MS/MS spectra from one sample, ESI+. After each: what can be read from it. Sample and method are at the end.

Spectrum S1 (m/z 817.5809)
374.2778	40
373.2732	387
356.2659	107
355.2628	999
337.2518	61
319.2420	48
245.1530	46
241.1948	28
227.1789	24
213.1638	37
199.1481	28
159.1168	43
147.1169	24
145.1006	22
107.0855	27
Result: Ion formula C48H81O10+; adduct and structure open. Class: Steroids and steroid derivatives. It comes off at 298 s.
Peaks:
159.1168 = C12H15+
245.1530 = C16H21O2+
319.2420 = C24H31+
337.2518 = C24H33O+
355.2628 = C24H35O2+
373.2732 = C24H37O3+
Ranked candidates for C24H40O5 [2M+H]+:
cholic acid, CC(CCC(=O)O)C1CCC2C3C(O)CC4CC(O)CCC4(C)C3CC(O)C12C (0.30)
other (0.70)

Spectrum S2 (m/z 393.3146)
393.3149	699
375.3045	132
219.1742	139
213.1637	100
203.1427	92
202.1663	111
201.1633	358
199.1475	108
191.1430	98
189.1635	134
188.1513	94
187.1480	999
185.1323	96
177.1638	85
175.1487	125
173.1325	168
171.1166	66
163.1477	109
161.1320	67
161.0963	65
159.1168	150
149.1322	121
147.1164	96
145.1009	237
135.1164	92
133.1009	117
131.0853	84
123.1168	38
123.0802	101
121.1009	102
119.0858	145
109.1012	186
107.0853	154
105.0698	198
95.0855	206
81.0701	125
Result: Ion formula C28H41O+; adduct and structure open. It comes off at 299 s.
Peaks:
81.0701 = C6H9+
95.0855 = C7H11+
105.0698 = C8H9+
107.0853 = C8H11+
109.1012 = C8H13+
119.0858 = C9H11+
121.1009 = C9H13+
123.0802 = C8H11O+
131.0853 = C10H11+
133.1009 = C10H13+
135.1164 = C10H15+
145.1009 = C11H13+
147.1164 = C11H15+
149.1322 = C11H17+
159.1168 = C12H15+
161.0963 = C11H13O+
161.1320 = C12H17+
163.1477 = C12H19+
171.1166 = C13H15+
173.1325 = C13H17+
175.1487 = C13H19+
177.1638 = C13H21+
185.1323 = C14H17+
187.1480 = C14H19+
189.1635 = C14H21+
191.1430 = C13H19O+
199.1475 = C15H19+ (C13H22O lost)
201.1633 = C15H21+ (C13H20O lost)
203.1427 = C14H19O+ (C14H22 lost)
213.1637 = C16H21+ (C12H20O lost)
219.1742 = C15H23O+ (C13H18 lost)
375.3045 = C28H39+ (H2O lost)
393.3149 = C28H41O+ precursor

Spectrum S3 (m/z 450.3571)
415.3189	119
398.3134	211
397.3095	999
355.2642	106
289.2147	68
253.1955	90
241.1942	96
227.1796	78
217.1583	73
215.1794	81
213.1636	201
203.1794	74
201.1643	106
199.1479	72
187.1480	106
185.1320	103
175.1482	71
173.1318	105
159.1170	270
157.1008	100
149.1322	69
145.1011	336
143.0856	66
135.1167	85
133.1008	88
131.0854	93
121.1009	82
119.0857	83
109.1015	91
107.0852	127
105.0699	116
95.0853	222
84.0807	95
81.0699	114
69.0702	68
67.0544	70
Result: Ion formula C27H48NO4+; adduct and structure open. It comes off at 300 s.
Peaks:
67.0544 = C5H7+
69.0702 = C5H9+
81.0699 = C6H9+
95.0853 = C7H11+
105.0699 = C8H9+
107.0852 = C8H11+
109.1015 = C8H13+
119.0857 = C9H11+
121.1009 = C9H13+
131.0854 = C10H11+
133.1008 = C10H13+
135.1167 = C10H15+
143.0856 = C11H11+
145.1011 = C11H13+
149.1322 = C11H17+
157.1008 = C12H13+
159.1170 = C12H15+
173.1318 = C13H17+
175.1482 = C13H19+
185.1320 = C14H17+
187.1480 = C14H19+
199.1479 = C15H19+
201.1643 = C15H21+
203.1794 = C15H23+
213.1636 = C16H21+
215.1794 = C16H23+
217.1583 = C15H21O+
227.1796 = C17H23+
241.1942 = C18H25+
289.2147 = C19H29O2+ (C8H19NO2 lost)
355.2642 = C24H35O2+ (C3H13NO2 lost)
397.3095 = C27H41O2+ (2 H2O + NH3 lost)
415.3189 = C27H43O3+ (H2O + NH3 lost)

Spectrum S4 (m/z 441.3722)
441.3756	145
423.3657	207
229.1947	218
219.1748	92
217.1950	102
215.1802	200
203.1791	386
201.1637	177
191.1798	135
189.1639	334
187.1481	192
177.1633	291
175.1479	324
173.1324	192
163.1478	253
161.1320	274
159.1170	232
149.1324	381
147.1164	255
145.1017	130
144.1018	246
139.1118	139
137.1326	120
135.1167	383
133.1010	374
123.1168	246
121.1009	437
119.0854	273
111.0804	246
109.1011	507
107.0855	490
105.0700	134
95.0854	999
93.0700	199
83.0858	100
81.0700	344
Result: Ion formula C30H49O2+; adduct and structure open. It comes off at 300 s.
Peaks:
81.0700 = C6H9+
83.0858 = C6H11+
93.0700 = C7H9+
95.0854 = C7H11+
105.0700 = C8H9+
107.0855 = C8H11+
109.1011 = C8H13+
111.0804 = C7H11O+
119.0854 = C9H11+
121.1009 = C9H13+
123.1168 = C9H15+
133.1010 = C10H13+
135.1167 = C10H15+
137.1326 = C10H17+
139.1118 = C9H15O+
145.1017 = C11H13+
147.1164 = C11H15+
149.1324 = C11H17+
159.1170 = C12H15+
161.1320 = C12H17+
163.1478 = C12H19+
173.1324 = C13H17+
175.1479 = C13H19+
177.1633 = C13H21+
187.1481 = C14H19+
189.1639 = C14H21+
191.1798 = C14H23+
201.1637 = C15H21+
203.1791 = C15H23+
215.1802 = C16H23+
217.1950 = C16H25+
219.1748 = C15H23O+
229.1947 = C17H25+
441.3756 = C30H49O2+ precursor

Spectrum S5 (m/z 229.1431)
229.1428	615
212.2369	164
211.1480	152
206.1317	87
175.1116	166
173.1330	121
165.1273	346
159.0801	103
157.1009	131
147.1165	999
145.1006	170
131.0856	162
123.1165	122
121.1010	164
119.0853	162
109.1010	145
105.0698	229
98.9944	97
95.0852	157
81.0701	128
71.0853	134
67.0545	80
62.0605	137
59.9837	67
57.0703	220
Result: Likely formula C12H20O4 ([M+H]+, ion C12H21O4+). It comes off at 302 s.
Peaks:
57.0703 = C4H9+ (C8H12O4 lost)
67.0545 = C5H7+ (C7H14O4 lost)
71.0853 = C5H11+ (C7H10O4 lost)
81.0701 = C6H9+ (C6H12O4 lost)
95.0852 = C7H11+ (C5H10O4 lost)
105.0698 = C8H9+ (C4H12O4 lost)
109.1010 = C8H13+ (C4H8O4 lost)
119.0853 = C9H11+ (C3H10O4 lost)
121.1010 = C9H13+ (C3H8O4 lost)
123.1165 = C9H15+ (C3H6O4 lost)
131.0856 = C10H11+ (C2H10O4 lost)
145.1006 = C11H13+ (CH8O4 lost)
147.1165 = C11H15+ (CH6O4 lost)
157.1009 = C12H13+ (H8O4 lost)
159.0801 = C11H11O+ (CH10O3 lost)
165.1273 = C11H17O+ (CH2O2 + H2O lost)
175.1116 = C12H15O+ (3 H2O lost)
229.1428 = C12H21O4+ precursor

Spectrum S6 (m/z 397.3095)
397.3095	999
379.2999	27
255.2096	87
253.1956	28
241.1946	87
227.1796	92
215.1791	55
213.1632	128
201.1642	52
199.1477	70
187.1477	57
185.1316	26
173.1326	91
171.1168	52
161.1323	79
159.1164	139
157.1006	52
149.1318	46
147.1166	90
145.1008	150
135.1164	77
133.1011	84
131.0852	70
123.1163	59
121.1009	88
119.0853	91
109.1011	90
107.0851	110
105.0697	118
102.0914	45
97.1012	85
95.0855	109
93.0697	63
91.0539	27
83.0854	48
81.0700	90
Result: Ion formula C27H41O2+; adduct and structure open. Class: Steroids and steroid derivatives. It comes off at 302 s.
Peaks:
81.0700 = C6H9+
83.0854 = C6H11+
91.0539 = C7H7+
93.0697 = C7H9+
95.0855 = C7H11+
97.1012 = C7H13+
105.0697 = C8H9+
107.0851 = C8H11+
109.1011 = C8H13+
119.0853 = C9H11+
121.1009 = C9H13+
123.1163 = C9H15+
131.0852 = C10H11+
133.1011 = C10H13+
135.1164 = C10H15+
145.1008 = C11H13+
147.1166 = C11H15+
149.1318 = C11H17+
157.1006 = C12H13+
159.1164 = C12H15+
161.1323 = C12H17+
171.1168 = C13H15+
173.1326 = C13H17+
185.1316 = C14H17+
187.1477 = C14H19+
199.1477 = C15H19+ (C12H22O2 lost)
201.1642 = C15H21+ (C12H20O2 lost)
213.1632 = C16H21+ (C11H20O2 lost)
215.1791 = C16H23+ (C11H18O2 lost)
227.1796 = C17H23+ (C10H18O2 lost)
241.1946 = C18H25+ (C9H16O2 lost)
253.1956 = C19H25+ (C8H16O2 lost)
255.2096 = C19H27+ (C8H14O2 lost)
379.2999 = C27H39O+ (H2O lost)
397.3095 = C27H41O2+ precursor

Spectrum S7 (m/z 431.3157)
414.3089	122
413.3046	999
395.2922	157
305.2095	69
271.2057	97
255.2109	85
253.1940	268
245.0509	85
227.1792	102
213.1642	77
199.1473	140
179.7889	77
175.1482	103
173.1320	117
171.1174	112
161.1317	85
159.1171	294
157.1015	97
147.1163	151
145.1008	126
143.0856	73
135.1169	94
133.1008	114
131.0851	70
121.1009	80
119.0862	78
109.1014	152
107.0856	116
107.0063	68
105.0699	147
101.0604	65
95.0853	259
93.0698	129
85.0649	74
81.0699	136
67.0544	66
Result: Ion formula C27H43O4+; adduct and structure open. Class: Steroids and steroid derivatives. It comes off at 302 s.
Peaks:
67.0544 = C5H7+
81.0699 = C6H9+
85.0649 = C5H9O+
93.0698 = C7H9+
95.0853 = C7H11+
101.0604 = C5H9O2+
105.0699 = C8H9+
107.0856 = C8H11+
109.1014 = C8H13+
119.0862 = C9H11+
121.1009 = C9H13+
131.0851 = C10H11+
133.1008 = C10H13+
135.1169 = C10H15+
143.0856 = C11H11+
145.1008 = C11H13+
147.1163 = C11H15+
157.1015 = C12H13+
159.1171 = C12H15+
161.1317 = C12H17+
171.1174 = C13H15+
173.1320 = C13H17+
175.1482 = C13H19+
199.1473 = C15H19+
213.1642 = C16H21+
227.1792 = C17H23+
253.1940 = C19H25+ (C8H18O4 lost)
255.2109 = C19H27+ (C8H16O4 lost)
271.2057 = C19H27O+ (C8H16O3 lost)
413.3046 = C27H41O3+ (H2O lost)

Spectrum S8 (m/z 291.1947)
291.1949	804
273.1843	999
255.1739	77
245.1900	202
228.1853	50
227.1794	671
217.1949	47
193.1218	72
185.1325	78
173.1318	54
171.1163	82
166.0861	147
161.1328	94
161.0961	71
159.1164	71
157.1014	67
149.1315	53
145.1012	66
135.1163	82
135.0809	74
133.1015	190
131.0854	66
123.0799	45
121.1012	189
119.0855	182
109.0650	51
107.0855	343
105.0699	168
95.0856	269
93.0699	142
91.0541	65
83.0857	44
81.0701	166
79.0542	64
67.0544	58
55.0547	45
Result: Likely formula C18H26O3 ([M+H]+, ion C18H27O3+). It comes off at 303 s.
Peaks:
55.0547 = C4H7+
67.0544 = C5H7+
79.0542 = C6H7+
81.0701 = C6H9+
83.0857 = C6H11+
91.0541 = C7H7+
93.0699 = C7H9+ (C11H18O3 lost)
95.0856 = C7H11+ (C11H16O3 lost)
105.0699 = C8H9+ (C10H18O3 lost)
107.0855 = C8H11+ (C10H16O3 lost)
109.0650 = C7H9O+ (C11H18O2 lost)
119.0855 = C9H11+ (C9H16O3 lost)
121.1012 = C9H13+ (C9H14O3 lost)
123.0799 = C8H11O+ (C10H16O2 lost)
131.0854 = C10H11+ (C8H16O3 lost)
133.1015 = C10H13+ (C8H14O3 lost)
135.0809 = C9H11O+ (C9H16O2 lost)
135.1163 = C10H15+ (C8H12O3 lost)
145.1012 = C11H13+ (C7H14O3 lost)
149.1315 = C11H17+ (C7H10O3 lost)
157.1014 = C12H13+ (C6H14O3 lost)
159.1164 = C12H15+ (C6H12O3 lost)
161.0961 = C11H13O+ (C7H14O2 lost)
161.1328 = C12H17+ (C6H10O3 lost)
171.1163 = C13H15+ (C5H12O3 lost)
173.1318 = C13H17+ (C5H10O3 lost)
185.1325 = C14H17+ (C4H10O3 lost)
193.1218 = C12H17O2+ (C6H10O lost)
217.1949 = C16H25+ (C2H2O3 lost)
227.1794 = C17H23+ (CH2O2 + H2O lost)
245.1900 = C17H25O+ (CH2O2 lost)
255.1739 = C18H23O+ (2 H2O lost)
273.1843 = C18H25O2+ (H2O lost)
291.1949 = C18H27O3+ precursor

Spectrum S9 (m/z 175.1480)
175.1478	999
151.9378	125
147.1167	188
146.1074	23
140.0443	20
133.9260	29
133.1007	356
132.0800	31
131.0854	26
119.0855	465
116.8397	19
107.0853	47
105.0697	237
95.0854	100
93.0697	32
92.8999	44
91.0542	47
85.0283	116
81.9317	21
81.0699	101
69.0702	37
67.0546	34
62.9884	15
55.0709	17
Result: Ion formula C13H19+; adduct and structure open. It comes off at 304 s.
Peaks:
67.0546 = C5H7+ (C8H12 lost)
69.0702 = C5H9+ (C8H10 lost)
81.0699 = C6H9+ (C7H10 lost)
91.0542 = C7H7+ (C6H12 lost)
93.0697 = C7H9+ (C6H10 lost)
95.0854 = C7H11+ (C6H8 lost)
105.0697 = C8H9+ (C5H10 lost)
107.0853 = C8H11+ (C5H8 lost)
119.0855 = C9H11+ (C4H8 lost)
131.0854 = C10H11+ (C3H8 lost)
133.1007 = C10H13+ (C3H6 lost)
147.1167 = C11H15+ (C2H4 lost)
175.1478 = C13H19+ precursor

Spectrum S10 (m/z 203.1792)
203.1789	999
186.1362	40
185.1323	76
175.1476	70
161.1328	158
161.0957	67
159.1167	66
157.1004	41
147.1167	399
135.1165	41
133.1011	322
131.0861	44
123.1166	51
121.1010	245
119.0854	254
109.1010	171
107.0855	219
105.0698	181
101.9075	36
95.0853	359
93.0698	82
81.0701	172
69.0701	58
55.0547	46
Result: Ion formula C15H23+; adduct and structure open. It comes off at 304 s.
Peaks:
55.0547 = C4H7+ (C11H16 lost)
69.0701 = C5H9+ (C10H14 lost)
81.0701 = C6H9+ (C9H14 lost)
93.0698 = C7H9+ (C8H14 lost)
95.0853 = C7H11+ (C8H12 lost)
105.0698 = C8H9+ (C7H14 lost)
107.0855 = C8H11+ (C7H12 lost)
109.1010 = C8H13+ (C7H10 lost)
119.0854 = C9H11+ (C6H12 lost)
121.1010 = C9H13+ (C6H10 lost)
123.1166 = C9H15+ (C6H8 lost)
131.0861 = C10H11+ (C5H12 lost)
133.1011 = C10H13+ (C5H10 lost)
135.1165 = C10H15+ (C5H8 lost)
147.1167 = C11H15+ (C4H8 lost)
159.1167 = C12H15+ (C3H8 lost)
161.1328 = C12H17+ (C3H6 lost)
175.1476 = C13H19+ (C2H4 lost)
203.1789 = C15H23+ precursor

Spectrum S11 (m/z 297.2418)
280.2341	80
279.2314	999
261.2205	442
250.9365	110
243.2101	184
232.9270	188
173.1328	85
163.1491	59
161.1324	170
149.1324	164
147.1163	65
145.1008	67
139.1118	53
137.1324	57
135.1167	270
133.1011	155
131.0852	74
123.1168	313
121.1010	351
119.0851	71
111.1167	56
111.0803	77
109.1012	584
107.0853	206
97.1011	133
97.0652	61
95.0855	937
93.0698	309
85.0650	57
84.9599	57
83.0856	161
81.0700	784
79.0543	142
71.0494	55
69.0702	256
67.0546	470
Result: Ion formula C18H33O3+; adduct and structure open. It comes off at 304 s.
Peaks:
67.0546 = C5H7+
69.0702 = C5H9+
71.0494 = C4H7O+
79.0543 = C6H7+
81.0700 = C6H9+
83.0856 = C6H11+
85.0650 = C5H9O+
93.0698 = C7H9+
95.0855 = C7H11+
97.0652 = C6H9O+
97.1011 = C7H13+
107.0853 = C8H11+ (C10H22O3 lost)
109.1012 = C8H13+ (C10H20O3 lost)
111.0803 = C7H11O+ (C11H22O2 lost)
111.1167 = C8H15+ (C10H18O3 lost)
119.0851 = C9H11+ (C9H22O3 lost)
121.1010 = C9H13+ (C9H20O3 lost)
123.1168 = C9H15+ (C9H18O3 lost)
131.0852 = C10H11+ (C8H22O3 lost)
133.1011 = C10H13+ (C8H20O3 lost)
135.1167 = C10H15+ (C8H18O3 lost)
137.1324 = C10H17+ (C8H16O3 lost)
139.1118 = C9H15O+ (C9H18O2 lost)
145.1008 = C11H13+ (C7H20O3 lost)
147.1163 = C11H15+ (C7H18O3 lost)
149.1324 = C11H17+ (C7H16O3 lost)
161.1324 = C12H17+ (C6H16O3 lost)
243.2101 = C18H27+ (3 H2O lost)
261.2205 = C18H29O+ (2 H2O lost)
279.2314 = C18H31O2+ (H2O lost)

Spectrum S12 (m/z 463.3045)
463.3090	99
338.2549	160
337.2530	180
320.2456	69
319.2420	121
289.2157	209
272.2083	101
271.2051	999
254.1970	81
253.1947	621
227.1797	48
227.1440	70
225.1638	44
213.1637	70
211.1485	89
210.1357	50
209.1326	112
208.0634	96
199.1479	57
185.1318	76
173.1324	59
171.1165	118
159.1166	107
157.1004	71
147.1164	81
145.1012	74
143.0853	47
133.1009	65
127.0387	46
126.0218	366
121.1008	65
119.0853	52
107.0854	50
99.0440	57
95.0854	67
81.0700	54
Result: Likely formula C27H42O6 ([M+H]+, ion C27H43O6+). It comes off at 306 s.
Peaks:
81.0700 = C6H9+
95.0854 = C7H11+
99.0440 = C5H7O2+
107.0854 = C8H11+
119.0853 = C9H11+
121.1008 = C9H13+
127.0387 = C6H7O3+
133.1009 = C10H13+
143.0853 = C11H11+
145.1012 = C11H13+
147.1164 = C11H15+
157.1004 = C12H13+
159.1166 = C12H15+
171.1165 = C13H15+
173.1324 = C13H17+
185.1318 = C14H17+
199.1479 = C15H19+
209.1326 = C16H17+
211.1485 = C16H19+
213.1637 = C16H21+
225.1638 = C17H21+
227.1797 = C17H23+
253.1947 = C19H25+
271.2051 = C19H27O+ (C8H16O5 lost)
289.2157 = C19H29O2+ (C8H14O4 lost)
319.2420 = C24H31+ (C3H12O6 lost)
337.2530 = C24H33O+ (C3H10O5 lost)
463.3090 = C27H43O6+ precursor

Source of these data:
Sample origin: Mus musculus
Acquired on: Q Exactive
Material: stool
Method: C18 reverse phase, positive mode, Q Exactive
Sleep: ad libitum
Time: post stress
Latitude and longitude as deposited: 42.06 N, 87.67 W
Extract: methanol-water (1:1)
Treatment: BBS (control)
Strain: C57BL/6N
Dataset: ONR Primary - Stool
